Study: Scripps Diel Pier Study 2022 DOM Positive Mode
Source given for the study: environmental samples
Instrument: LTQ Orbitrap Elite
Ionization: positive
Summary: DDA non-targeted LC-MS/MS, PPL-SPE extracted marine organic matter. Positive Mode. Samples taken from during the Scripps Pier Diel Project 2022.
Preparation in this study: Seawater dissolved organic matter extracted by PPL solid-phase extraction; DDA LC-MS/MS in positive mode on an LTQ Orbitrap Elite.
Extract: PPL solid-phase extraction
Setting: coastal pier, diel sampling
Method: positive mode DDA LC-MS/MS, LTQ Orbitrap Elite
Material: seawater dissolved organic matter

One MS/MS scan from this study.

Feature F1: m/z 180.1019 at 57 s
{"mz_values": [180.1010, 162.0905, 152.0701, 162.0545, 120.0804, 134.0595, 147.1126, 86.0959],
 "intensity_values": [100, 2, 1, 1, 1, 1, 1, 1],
 "ann": ["C10H14NO2+ (precursor)", "C10H12NO+ loss of H2O", "C8H10NO2+ loss of C2H4", "", "C8H10N+ loss of C2H4O2", "C8H8NO+ loss of C2H6O", "", ""]}
Assignment: Likely formula C10H13NO2 ([M+H]+, ion C10H14NO2+).
Possible structures for C10H13NO2 [M+H]+ (probability): 8-hydroxy-5-methyl-5,6,7,8-tetrahydro-1H-quinolin-4-one, CC1CCC(O)c2[nH]ccc(=O)c21 0.20; none of these 0.80
